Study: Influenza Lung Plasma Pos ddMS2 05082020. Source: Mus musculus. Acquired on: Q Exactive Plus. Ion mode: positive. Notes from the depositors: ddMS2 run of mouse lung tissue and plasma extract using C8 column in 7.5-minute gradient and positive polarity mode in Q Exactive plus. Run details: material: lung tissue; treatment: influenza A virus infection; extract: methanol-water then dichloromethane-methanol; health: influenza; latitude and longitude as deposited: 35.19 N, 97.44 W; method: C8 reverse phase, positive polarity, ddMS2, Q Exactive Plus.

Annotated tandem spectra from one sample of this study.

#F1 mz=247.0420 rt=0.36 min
strong (>30%): 247.0423 [precursor] 98.9847
medium (5-30%): 104.1075 229.0317 [C7H10NaO7+ (loss of H2O)] 173.0214 167.0315 [C6H8NaO4+ (loss of CH4O4)]
weak (<5%): 86.0970 118.0870 72.0815 215.0158 84.0812 203.1039 112.8960 70.0657 60.0815 125.0168 75.0446 197.0065 186.9116 130.0969 143.0274 84.0449
What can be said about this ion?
Ion C7H12NaO8+, likely [M+Na]+ of C7H12O8; structure open. Confidence 0.95.
Structure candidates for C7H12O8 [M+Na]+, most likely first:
2,3,5-trihydroxy-4-methoxyhexanedioic acid, COC(C(O)C(=O)O)C(O)C(O)C(=O)O: 6%
2,3,4-trihydroxy-5-methoxyhexanedioic acid, COC(C(=O)O)C(O)C(O)C(O)C(=O)O (in silico): 4%
3,4,5,6-tetrahydroxy-3-methoxyoxane-2-carboxylic acid, COC1(O)C(C(=O)O)OC(O)C(O)C1O: 4%
not listed: 86%

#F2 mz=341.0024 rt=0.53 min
strong (>30%): 98.9847 [H4O4P+] 109.0288 [C6H5O2+] 127.0392 [C6H7O3+] 322.9929 [C6H13O11P2+ (loss of H2O)] 81.0341 [C5H5O+] 207.0056
medium (5-30%): 243.0268 225.0161 70.0657 304.9823 [C6H11O10P2+ (loss of 2 H2O)] 99.0446 [C5H7O2+] 341.0032 [precursor]
weak (<5%): 84.0814 112.0507 85.0291 [C4H5O2+] 136.0618 97.0289 [C5H5O2+] 53.0395 [C4H5+] 188.9949 172.9511 71.0499 [C4H7O+] 69.0340 [C4H5O+]
Best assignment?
C6H14O12P2, seen as [M+H]+. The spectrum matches Fosfructose, O=P(O)(O)OCC1OC(O)(COP(=O)(O)O)C(O)C1O (MSI level 2). The spectrum does not separate it from Inositol 3,4-bisphosphate (O=P(O)(O)OC1C(O)C(O)C(O)C(O)C1OP(=O)(O)O).

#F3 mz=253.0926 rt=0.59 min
strong (>30%): 137.0460 [C5H5N4O+] 121.0512 [C5H5N4+]
medium (5-30%): 211.9406 120.0811 [C8H10N+] 172.9525 229.9511 188.9250 229.9275 184.9294 193.9302 154.9414 170.9145 131.9745 120.9663
weak (<5%): 136.0760 [C8H10NO+] 182.9141 95.0860 136.9313 153.0886 73.0290 190.9627 81.0705
What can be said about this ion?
The ion is C10H13N4O4+. Confidence 0.93.
Structure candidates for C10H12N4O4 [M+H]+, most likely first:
Deoxyinosine, O=c1[nH]cnc2c1ncn2C1CC(O)C(CO)O1: 11%
Nebularine, OCC1OC(n2cnc3cncnc32)C(O)C1O: 8%
O=c1[nH]cnc2c1cnn2C1OC(CO)CC1O: 5%
not listed: 76%

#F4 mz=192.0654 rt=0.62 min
strong (>30%): 146.0602 [C9H8NO+ (loss of CH2O2)] 174.0551 [C10H8NO2+ (loss of H2O)]
medium (5-30%): 94.0656 [C6H8N+ (loss of C4H2O3)] 132.0447 [C8H6NO+ (loss of C2H4O2)] 99.0082 [C4H3O3+ (loss of C6H7N)] 150.0552 [C8H8NO2+ (loss of C2H2O)] 174.0225 104.0499 [C7H6N+ (loss of C3H4O3)] 86.0065 146.0276 128.0168 192.0655 [precursor] 118.0656 [C8H8N+ (loss of C2H2O3)]
weak (<5%): 123.9646 132.0116 100.0220 88.0399 [C3H6NO2+] 58.9957 186.9292 120.0446 186.9679 84.0451
What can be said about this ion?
The ion is C10H10NO3+. Confidence 1.00.

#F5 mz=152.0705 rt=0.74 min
strong (>30%): 152.0709 [precursor] 107.0496 [C7H7O+ (loss of CH3NO)] 110.0605 [C6H8NO+ (loss of C2H2O)] 120.0447 [C7H6NO+ (loss of CH4O)]
medium (5-30%): 128.9868 92.9005 129.0206 134.0601 [C8H8NO+ (loss of H2O)] 59.0500 [C3H7O+ (loss of C5H3NO)] 101.0256
weak (<5%): 107.9604 106.0046 133.9278 114.9712 113.9643 87.9943 135.0298 109.0652 [C7H9O+ (loss of HNCO)] 128.0200 111.0444 [C6H7O2+ (loss of C2H3N)] 92.0499 124.0758
What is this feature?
The ion is C8H10NO2+. Confidence 1.00.

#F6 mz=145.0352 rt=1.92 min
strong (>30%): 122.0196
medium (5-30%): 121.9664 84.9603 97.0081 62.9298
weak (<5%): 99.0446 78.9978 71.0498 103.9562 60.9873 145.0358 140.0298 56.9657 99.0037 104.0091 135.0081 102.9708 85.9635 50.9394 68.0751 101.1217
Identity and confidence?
Unknown.

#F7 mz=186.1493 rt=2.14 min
strong (>30%): 123.1172 [C9H15+ (loss of CH5NO2)] 186.1491 [precursor]
medium (5-30%): 81.0706 [C6H9+] 84.9603 169.1226 [C10H17O2+ (loss of NH3)] 168.1386 [C10H18NO+ (loss of H2O)] 126.0552
weak (<5%): 140.1438 [C9H18N+ (loss of CH2O2)] 167.9770 84.0450 95.0858 57.0708 127.0324 67.0550 56.9656 157.9934 102.9706 85.0291 109.1015 84.0812 163.0016 140.0700
Best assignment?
The ion is C10H20NO2+. Confidence 0.92.

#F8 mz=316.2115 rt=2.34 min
strong (>30%): 85.0291 [C4H5O2+] 316.2122 [precursor]
medium (5-30%): 109.1016 [C8H13+] 86.0971 [C5H12N+] 60.0816 [C3H10N+] 173.1172 [C9H17O3+] 67.0550 [C5H7+] 257.1385 [C13H21O5+ (loss of C3H9N)] 81.0708 [C6H9+] 157.1342 298.1478
weak (<5%): 155.1070 [C9H15O2+] 57.0343 81.0340 185.1283 79.0551 144.1020 99.0809 102.0920 70.0658 72.0815 93.0706
What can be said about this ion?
acylcarnitine; CAR 9:1;O; C16H29NO5; [M+H]+.
